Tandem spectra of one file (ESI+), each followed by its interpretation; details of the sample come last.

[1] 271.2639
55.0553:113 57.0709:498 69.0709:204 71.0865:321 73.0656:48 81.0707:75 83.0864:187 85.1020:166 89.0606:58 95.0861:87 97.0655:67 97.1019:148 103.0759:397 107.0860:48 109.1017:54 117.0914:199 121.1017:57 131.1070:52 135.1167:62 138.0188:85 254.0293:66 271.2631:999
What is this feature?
Likely formula C17H34O2 ([M+H]+, ion C17H35O2+). Class: Fatty Acyls. Estimated probability 0.99. RT = 169 s.
Structure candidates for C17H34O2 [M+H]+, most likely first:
- Methyl hexadecanoate, CCCCCCCCCCCCCCCC(=O)OC, p=0.38
- not listed, p=0.62
Assigned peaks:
- m/z 55.0553 C4H7+
- m/z 57.0709 C4H9+
- m/z 69.0709 C5H9+
- m/z 71.0865 C5H11+
- m/z 73.0656 C4H9O+
- m/z 81.0707 C6H9+
- m/z 83.0864 C6H11+
- m/z 85.1020 C6H13+
- m/z 95.0861 C7H11+
- m/z 97.0655 C6H9O+
- m/z 97.1019 C7H13+
- m/z 103.0759 C5H11O2+
- m/z 107.0860 C8H11+
- m/z 109.1017 C8H13+
- m/z 117.0914 C6H13O2+
- m/z 121.1017 C9H13+
- m/z 131.1070 C7H15O2+
- m/z 135.1167 C10H15+
- m/z 271.2631 precursor

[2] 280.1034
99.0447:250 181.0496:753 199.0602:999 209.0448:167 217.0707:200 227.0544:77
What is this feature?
Likely formula C10H14O8 ([M+NH4]+, ion C10H18NO8+). Estimated probability 0.96. RT = 169 s.
Assigned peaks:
- m/z 99.0447 C5H7O2+
- m/z 181.0496 C9H9O4+ (loss of CH9NO4)
- m/z 199.0602 C9H11O5+ (loss of CH7NO3)
- m/z 209.0448 C10H9O5+ (loss of H9NO3)
- m/z 217.0707 C9H13O6+ (loss of CH5NO2)
- m/z 227.0544 C10H11O6+ (loss of 2 H2O + NH3)

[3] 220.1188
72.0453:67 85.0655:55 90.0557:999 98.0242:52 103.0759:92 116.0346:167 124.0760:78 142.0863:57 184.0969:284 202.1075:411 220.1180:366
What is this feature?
[M+H]+, C9H17NO5, CC(C)(CO)C(O)C(=O)NCCC(=O)O, pantothenic acid [level 2] A positional isomer or stereoisomer could give the same spectrum. RT = 170 s.
Assigned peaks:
- m/z 72.0453 C3H6NO+
- m/z 85.0655 C5H9O+
- m/z 90.0557 C3H8NO2+
- m/z 98.0242 C4H4NO2+
- m/z 103.0759 C5H11O2+
- m/z 116.0346 C4H6NO3+
- m/z 124.0760 C7H10NO+ (loss of C2H8O4)
- m/z 142.0863 C7H12NO2+ (loss of C2H6O3)
- m/z 184.0969 C9H14NO3+ (loss of 2 H2O)
- m/z 202.1075 C9H16NO4+ (loss of H2O)
- m/z 220.1180 precursor

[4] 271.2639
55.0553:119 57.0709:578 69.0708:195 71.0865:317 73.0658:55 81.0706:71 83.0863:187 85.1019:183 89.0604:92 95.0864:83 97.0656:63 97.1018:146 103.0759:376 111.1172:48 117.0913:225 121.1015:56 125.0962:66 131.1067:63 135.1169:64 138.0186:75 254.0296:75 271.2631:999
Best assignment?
Likely formula C17H34O2 ([M+H]+, ion C17H35O2+). Estimated probability 0.99. RT = 170 s.
Structure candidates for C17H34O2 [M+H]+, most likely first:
- Methyl hexadecanoate, CCCCCCCCCCCCCCCC(=O)OC, p=0.38
- not listed, p=0.62
Assigned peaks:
- m/z 55.0553 C4H7+
- m/z 57.0709 C4H9+
- m/z 69.0708 C5H9+
- m/z 71.0865 C5H11+
- m/z 73.0658 C4H9O+
- m/z 81.0706 C6H9+
- m/z 83.0863 C6H11+
- m/z 85.1019 C6H13+
- m/z 95.0864 C7H11+
- m/z 97.0656 C6H9O+
- m/z 97.1018 C7H13+
- m/z 103.0759 C5H11O2+
- m/z 111.1172 C8H15+
- m/z 117.0913 C6H13O2+
- m/z 121.1015 C9H13+
- m/z 125.0962 C8H13O+
- m/z 131.1067 C7H15O2+
- m/z 135.1169 C10H15+
- m/z 271.2631 precursor

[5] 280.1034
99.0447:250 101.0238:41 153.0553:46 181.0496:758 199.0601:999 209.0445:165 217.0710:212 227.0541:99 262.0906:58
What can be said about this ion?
Likely formula C10H14O8 ([M+NH4]+, ion C10H18NO8+). Estimated probability 0.96. RT = 171 s.
Assigned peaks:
- m/z 99.0447 C5H7O2+
- m/z 101.0238 C4H5O3+
- m/z 153.0553 C8H9O3+
- m/z 181.0496 C9H9O4+ (loss of CH9NO4)
- m/z 199.0601 C9H11O5+ (loss of CH7NO3)
- m/z 209.0445 C10H9O5+ (loss of H9NO3)
- m/z 217.0710 C9H13O6+ (loss of CH5NO2)

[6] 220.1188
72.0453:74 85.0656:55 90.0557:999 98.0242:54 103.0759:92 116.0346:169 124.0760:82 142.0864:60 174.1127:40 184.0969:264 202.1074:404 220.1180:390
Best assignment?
Putatively pantothenic acid (C9H17NO5, [M+H]+): CC(C)(CO)C(O)C(=O)NCCC(=O)O. RT = 172 s.
Assigned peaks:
- m/z 72.0453 C3H6NO+
- m/z 85.0656 C5H9O+
- m/z 90.0557 C3H8NO2+
- m/z 98.0242 C4H4NO2+
- m/z 103.0759 C5H11O2+
- m/z 116.0346 C4H6NO3+
- m/z 124.0760 C7H10NO+ (loss of C2H8O4)
- m/z 142.0864 C7H12NO2+ (loss of C2H6O3)
- m/z 174.1127 C8H16NO3+ (loss of CH2O2)
- m/z 184.0969 C9H14NO3+ (loss of 2 H2O)
- m/z 202.1074 C9H16NO4+ (loss of H2O)
- m/z 220.1180 precursor

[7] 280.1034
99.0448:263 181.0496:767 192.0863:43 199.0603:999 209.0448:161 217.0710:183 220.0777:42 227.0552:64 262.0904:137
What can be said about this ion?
Likely formula C10H14O8 ([M+NH4]+, ion C10H18NO8+). Estimated probability 0.95. RT = 173 s.
Assigned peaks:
- m/z 99.0448 C5H7O2+
- m/z 181.0496 C9H9O4+ (loss of CH9NO4)
- m/z 192.0863 C7H14NO5+ (loss of C3H4O3)
- m/z 199.0603 C9H11O5+ (loss of CH7NO3)
- m/z 209.0448 C10H9O5+ (loss of H9NO3)
- m/z 217.0710 C9H13O6+ (loss of CH5NO2)
- m/z 227.0552 C10H11O6+ (loss of 2 H2O + NH3)

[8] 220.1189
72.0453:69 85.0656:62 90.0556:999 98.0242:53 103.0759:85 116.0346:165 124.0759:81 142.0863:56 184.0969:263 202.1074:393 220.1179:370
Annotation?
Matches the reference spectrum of pantothenic acid. Formula C9H17NO5, ion [M+H]+, structure CC(C)(CO)C(O)C(=O)NCCC(=O)O. A positional isomer or stereoisomer could give the same spectrum. RT = 173 s.
Assigned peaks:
- m/z 72.0453 C3H6NO+
- m/z 85.0656 C5H9O+
- m/z 90.0556 C3H8NO2+
- m/z 98.0242 C4H4NO2+
- m/z 103.0759 C5H11O2+
- m/z 116.0346 C4H6NO3+
- m/z 124.0759 C7H10NO+ (loss of C2H8O4)
- m/z 142.0863 C7H12NO2+ (loss of C2H6O3)
- m/z 184.0969 C9H14NO3+ (loss of 2 H2O)
- m/z 202.1074 C9H16NO4+ (loss of H2O)
- m/z 220.1179 precursor

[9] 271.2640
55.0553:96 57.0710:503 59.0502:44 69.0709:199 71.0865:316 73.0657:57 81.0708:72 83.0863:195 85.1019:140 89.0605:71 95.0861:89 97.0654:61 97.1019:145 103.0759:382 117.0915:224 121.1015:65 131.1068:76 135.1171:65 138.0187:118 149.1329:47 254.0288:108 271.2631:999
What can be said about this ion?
Likely formula C17H34O2 ([M+H]+, ion C17H35O2+). Class: Fatty Acyls. Estimated probability 0.98. RT = 173 s.
Structure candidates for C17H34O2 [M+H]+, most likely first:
- Methyl hexadecanoate, CCCCCCCCCCCCCCCC(=O)OC, p=0.38
- not listed, p=0.62
Assigned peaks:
- m/z 55.0553 C4H7+
- m/z 57.0710 C4H9+
- m/z 59.0502 C3H7O+
- m/z 69.0709 C5H9+
- m/z 71.0865 C5H11+
- m/z 73.0657 C4H9O+
- m/z 81.0708 C6H9+
- m/z 83.0863 C6H11+
- m/z 85.1019 C6H13+
- m/z 95.0861 C7H11+
- m/z 97.0654 C6H9O+
- m/z 97.1019 C7H13+
- m/z 103.0759 C5H11O2+
- m/z 117.0915 C6H13O2+
- m/z 121.1015 C9H13+
- m/z 131.1068 C7H15O2+
- m/z 135.1171 C10H15+
- m/z 149.1329 C11H17+
- m/z 271.2631 precursor

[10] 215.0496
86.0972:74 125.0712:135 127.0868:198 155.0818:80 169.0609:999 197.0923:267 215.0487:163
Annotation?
Ion formula probably C8H11N2O3S+. Estimated probability 0.90. RT = 174 s.
Assigned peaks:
- m/z 125.0712 C6H9N2O+ (loss of C2H2O2S)
- m/z 127.0868 C6H11N2O+ (loss of C2O2S)
- m/z 155.0818 C7H11N2O2+ (loss of COS)
- m/z 169.0609 C7H9N2O3+ (loss of CH2S)
- m/z 215.0487 precursor

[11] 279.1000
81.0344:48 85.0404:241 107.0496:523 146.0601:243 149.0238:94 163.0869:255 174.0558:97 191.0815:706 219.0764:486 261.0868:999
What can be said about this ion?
Likely formula C13H14N2O5 ([M+H]+, ion C13H15N2O5+). Class: Carboxylic acids and derivatives. Estimated probability 0.99. RT = 174 s.
Structure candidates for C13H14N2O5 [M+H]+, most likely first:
- O=C(O)CC1NC(=O)C(Cc2ccc(O)cc2)NC1=O (in silico), p=0.19
- not listed, p=0.81
Assigned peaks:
- m/z 81.0344 C5H5O+
- m/z 85.0404 C3H5N2O+
- m/z 107.0496 C7H7O+
- m/z 146.0601 C9H8NO+
- m/z 149.0238 C8H5O3+
- m/z 163.0869 C9H11N2O+
- m/z 174.0558 C10H8NO2+
- m/z 191.0815 C10H11N2O2+ (loss of C3H4O3)
- m/z 219.0764 C11H11N2O3+ (loss of C2H4O2)
- m/z 261.0868 C13H13N2O4+ (loss of H2O)

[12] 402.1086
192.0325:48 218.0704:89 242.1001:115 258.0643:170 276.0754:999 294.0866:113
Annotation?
Unassigned. RT = 174 s

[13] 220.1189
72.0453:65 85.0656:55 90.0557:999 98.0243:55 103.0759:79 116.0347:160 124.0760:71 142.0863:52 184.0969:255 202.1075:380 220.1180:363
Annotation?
Putatively pantothenic acid (C9H17NO5, [M+H]+): C(=O)(O)CCNC(=O)C(O)C(C)(C)CO Stereochemistry is not determined. RT = 175 s.
Assigned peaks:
- m/z 72.0453 C3H6NO+
- m/z 85.0656 C5H9O+
- m/z 90.0557 C3H8NO2+
- m/z 98.0243 C4H4NO2+
- m/z 103.0759 C5H11O2+
- m/z 116.0347 C4H6NO3+
- m/z 124.0760 C7H10NO+ (loss of C2H8O4)
- m/z 142.0863 C7H12NO2+ (loss of C2H6O3)
- m/z 184.0969 C9H14NO3+ (loss of 2 H2O)
- m/z 202.1075 C9H16NO4+ (loss of H2O)
- m/z 220.1180 precursor

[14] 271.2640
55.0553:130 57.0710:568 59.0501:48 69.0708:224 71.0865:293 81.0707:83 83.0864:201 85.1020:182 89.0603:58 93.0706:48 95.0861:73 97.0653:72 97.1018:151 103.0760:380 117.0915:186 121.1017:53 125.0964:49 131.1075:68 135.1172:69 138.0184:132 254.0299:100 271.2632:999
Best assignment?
Likely formula C17H34O2 ([M+H]+, ion C17H35O2+). Estimated probability 0.99. RT = 175 s.
Structure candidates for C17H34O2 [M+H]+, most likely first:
- Methyl hexadecanoate, CCCCCCCCCCCCCCCC(=O)OC, p=0.38
- not listed, p=0.62
Assigned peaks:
- m/z 55.0553 C4H7+
- m/z 57.0710 C4H9+
- m/z 59.0501 C3H7O+
- m/z 69.0708 C5H9+
- m/z 71.0865 C5H11+
- m/z 81.0707 C6H9+
- m/z 83.0864 C6H11+
- m/z 85.1020 C6H13+
- m/z 93.0706 C7H9+
- m/z 95.0861 C7H11+
- m/z 97.0653 C6H9O+
- m/z 97.1018 C7H13+
- m/z 103.0760 C5H11O2+
- m/z 117.0915 C6H13O2+
- m/z 121.1017 C9H13+
- m/z 125.0964 C8H13O+
- m/z 131.1075 C7H15O2+
- m/z 135.1172 C10H15+
- m/z 271.2632 precursor

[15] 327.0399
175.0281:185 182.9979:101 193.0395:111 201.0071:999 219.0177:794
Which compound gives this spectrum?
Unassigned. RT = 175 s

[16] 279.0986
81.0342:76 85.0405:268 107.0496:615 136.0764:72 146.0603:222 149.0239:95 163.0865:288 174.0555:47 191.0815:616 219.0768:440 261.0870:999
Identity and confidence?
Likely formula C13H14N2O5 ([M+H]+, ion C13H15N2O5+). Class: Carboxylic acids and derivatives. Estimated probability 0.99. RT = 175 s.
Structure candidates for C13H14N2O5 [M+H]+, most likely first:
- O=C(O)CC1NC(=O)C(Cc2ccc(O)cc2)NC1=O (in silico), p=0.19
- not listed, p=0.81
Assigned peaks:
- m/z 81.0342 C5H5O+
- m/z 85.0405 C3H5N2O+
- m/z 107.0496 C7H7O+
- m/z 136.0764 C8H10NO+
- m/z 146.0603 C9H8NO+
- m/z 149.0239 C8H5O3+
- m/z 163.0865 C9H11N2O+
- m/z 174.0555 C10H8NO2+
- m/z 191.0815 C10H11N2O2+ (loss of C3H4O3)
- m/z 219.0768 C11H11N2O3+ (loss of C2H4O2)
- m/z 261.0870 C13H13N2O4+ (loss of H2O)

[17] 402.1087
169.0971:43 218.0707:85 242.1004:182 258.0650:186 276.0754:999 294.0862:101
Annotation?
No annotation. RT = 176 s

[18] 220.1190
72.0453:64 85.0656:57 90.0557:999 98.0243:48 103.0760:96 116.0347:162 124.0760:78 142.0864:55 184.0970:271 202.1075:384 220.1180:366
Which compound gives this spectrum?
C9H17NO5, seen as [M+H]+. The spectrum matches pantothenic acid, CC(C)(CO)C(O)C(=O)NCCC(=O)O (MSI level 2). No standard was run, so an isomer is possible. RT = 176 s.
Assigned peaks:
- m/z 72.0453 C3H6NO+
- m/z 85.0656 C5H9O+
- m/z 90.0557 C3H8NO2+
- m/z 98.0243 C4H4NO2+
- m/z 103.0760 C5H11O2+
- m/z 116.0347 C4H6NO3+
- m/z 124.0760 C7H10NO+ (loss of C2H8O4)
- m/z 142.0864 C7H12NO2+ (loss of C2H6O3)
- m/z 184.0970 C9H14NO3+ (loss of 2 H2O)
- m/z 202.1075 C9H16NO4+ (loss of H2O)
- m/z 220.1180 precursor

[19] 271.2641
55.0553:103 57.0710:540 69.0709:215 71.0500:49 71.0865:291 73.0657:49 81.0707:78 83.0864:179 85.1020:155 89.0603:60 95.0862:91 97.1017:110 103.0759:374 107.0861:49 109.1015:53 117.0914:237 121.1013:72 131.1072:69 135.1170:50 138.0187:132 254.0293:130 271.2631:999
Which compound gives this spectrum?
Likely formula C17H34O2 ([M+H]+, ion C17H35O2+). Estimated probability 0.98. RT = 176 s.
Structure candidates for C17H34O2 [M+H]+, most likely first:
- Methyl hexadecanoate, CCCCCCCCCCCCCCCC(=O)OC, p=0.38
- not listed, p=0.62
Assigned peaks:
- m/z 55.0553 C4H7+
- m/z 57.0710 C4H9+
- m/z 69.0709 C5H9+
- m/z 71.0500 C4H7O+
- m/z 71.0865 C5H11+
- m/z 73.0657 C4H9O+
- m/z 81.0707 C6H9+
- m/z 83.0864 C6H11+
- m/z 85.1020 C6H13+
- m/z 95.0862 C7H11+
- m/z 97.1017 C7H13+
- m/z 103.0759 C5H11O2+
- m/z 107.0861 C8H11+
- m/z 109.1015 C8H13+
- m/z 117.0914 C6H13O2+
- m/z 121.1013 C9H13+
- m/z 131.1072 C7H15O2+
- m/z 135.1170 C10H15+
- m/z 271.2631 precursor

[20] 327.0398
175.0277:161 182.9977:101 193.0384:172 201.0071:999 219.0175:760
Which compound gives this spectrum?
Not annotated. RT = 177 s

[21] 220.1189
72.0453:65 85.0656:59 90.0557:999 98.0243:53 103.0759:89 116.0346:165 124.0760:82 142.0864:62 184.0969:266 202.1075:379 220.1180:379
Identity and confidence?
Neutral formula C9H17NO5 ([M+H]+); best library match pantothenic acid, SMILES CC(C)(CO)C(O)C(=O)NCCC(=O)O. RT = 178 s.
Assigned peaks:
- m/z 72.0453 C3H6NO+
- m/z 85.0656 C5H9O+
- m/z 90.0557 C3H8NO2+
- m/z 98.0243 C4H4NO2+
- m/z 103.0759 C5H11O2+
- m/z 116.0346 C4H6NO3+
- m/z 124.0760 C7H10NO+ (loss of C2H8O4)
- m/z 142.0864 C7H12NO2+ (loss of C2H6O3)
- m/z 184.0969 C9H14NO3+ (loss of 2 H2O)
- m/z 202.1075 C9H16NO4+ (loss of H2O)
- m/z 220.1180 precursor

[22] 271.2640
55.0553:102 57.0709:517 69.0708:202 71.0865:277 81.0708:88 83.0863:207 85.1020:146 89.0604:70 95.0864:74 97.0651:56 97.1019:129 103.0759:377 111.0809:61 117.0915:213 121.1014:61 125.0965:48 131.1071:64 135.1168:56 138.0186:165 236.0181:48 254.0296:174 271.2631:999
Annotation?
Likely formula C17H34O2 ([M+H]+, ion C17H35O2+). Class: Fatty Acyls. Estimated probability 0.98. RT = 178 s.
Structure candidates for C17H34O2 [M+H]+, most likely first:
- Methyl hexadecanoate, CCCCCCCCCCCCCCCC(=O)OC, p=0.38
- not listed, p=0.62
Assigned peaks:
- m/z 55.0553 C4H7+
- m/z 57.0709 C4H9+
- m/z 69.0708 C5H9+
- m/z 71.0865 C5H11+
- m/z 81.0708 C6H9+
- m/z 83.0863 C6H11+
- m/z 85.1020 C6H13+
- m/z 95.0864 C7H11+
- m/z 97.0651 C6H9O+
- m/z 97.1019 C7H13+
- m/z 103.0759 C5H11O2+
- m/z 111.0809 C7H11O+
- m/z 117.0915 C6H13O2+
- m/z 121.1014 C9H13+
- m/z 125.0965 C8H13O+
- m/z 131.1071 C7H15O2+
- m/z 135.1168 C10H15+
- m/z 271.2631 precursor

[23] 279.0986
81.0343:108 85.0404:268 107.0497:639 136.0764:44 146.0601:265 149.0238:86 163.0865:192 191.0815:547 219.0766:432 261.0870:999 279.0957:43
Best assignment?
Likely formula C13H14N2O5 ([M+H]+, ion C13H15N2O5+). Estimated probability 0.99. RT = 178 s.
Structure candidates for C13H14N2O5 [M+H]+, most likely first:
- O=C(O)CC1NC(=O)C(Cc2ccc(O)cc2)NC1=O (in silico), p=0.19
- not listed, p=0.81
Assigned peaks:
- m/z 81.0343 C5H5O+
- m/z 85.0404 C3H5N2O+
- m/z 107.0497 C7H7O+
- m/z 136.0764 C8H10NO+
- m/z 146.0601 C9H8NO+
- m/z 149.0238 C8H5O3+
- m/z 163.0865 C9H11N2O+
- m/z 191.0815 C10H11N2O2+ (loss of C3H4O3)
- m/z 219.0766 C11H11N2O3+ (loss of C2H4O2)
- m/z 261.0870 C13H13N2O4+ (loss of H2O)
- m/z 279.0957 precursor

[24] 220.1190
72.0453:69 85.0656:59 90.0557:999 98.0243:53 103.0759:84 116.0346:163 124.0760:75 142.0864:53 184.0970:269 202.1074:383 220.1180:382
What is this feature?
Neutral formula C9H17NO5 ([M+H]+); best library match pantothenic acid, SMILES CC(C)(CO)C(O)C(=O)NCCC(=O)O. RT = 179 s.
Assigned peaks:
- m/z 72.0453 C3H6NO+
- m/z 85.0656 C5H9O+
- m/z 90.0557 C3H8NO2+
- m/z 98.0243 C4H4NO2+
- m/z 103.0759 C5H11O2+
- m/z 116.0346 C4H6NO3+
- m/z 124.0760 C7H10NO+ (loss of C2H8O4)
- m/z 142.0864 C7H12NO2+ (loss of C2H6O3)
- m/z 184.0970 C9H14NO3+ (loss of 2 H2O)
- m/z 202.1074 C9H16NO4+ (loss of H2O)
- m/z 220.1180 precursor

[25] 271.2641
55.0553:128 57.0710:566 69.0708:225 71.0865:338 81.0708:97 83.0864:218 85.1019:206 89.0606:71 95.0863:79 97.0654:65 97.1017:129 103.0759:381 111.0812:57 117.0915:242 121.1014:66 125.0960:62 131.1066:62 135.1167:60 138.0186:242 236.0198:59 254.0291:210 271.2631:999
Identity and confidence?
Likely formula C17H34O2 ([M+H]+, ion C17H35O2+). Estimated probability 0.98. RT = 179 s.
Structure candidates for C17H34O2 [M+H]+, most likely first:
- Methyl hexadecanoate, CCCCCCCCCCCCCCCC(=O)OC, p=0.38
- not listed, p=0.62
Assigned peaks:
- m/z 55.0553 C4H7+
- m/z 57.0710 C4H9+
- m/z 69.0708 C5H9+
- m/z 71.0865 C5H11+
- m/z 81.0708 C6H9+
- m/z 83.0864 C6H11+
- m/z 85.1019 C6H13+
- m/z 95.0863 C7H11+
- m/z 97.0654 C6H9O+
- m/z 97.1017 C7H13+
- m/z 103.0759 C5H11O2+
- m/z 111.0812 C7H11O+
- m/z 117.0915 C6H13O2+
- m/z 121.1014 C9H13+
- m/z 125.0960 C8H13O+
- m/z 131.1066 C7H15O2+
- m/z 135.1167 C10H15+
- m/z 271.2631 precursor

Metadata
Organism: Streptomyces coelicolor
MS platform: Diones UltiMate 3000
Preparation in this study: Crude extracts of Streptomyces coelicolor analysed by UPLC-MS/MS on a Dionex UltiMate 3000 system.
Title: Streptomyces data August 2019
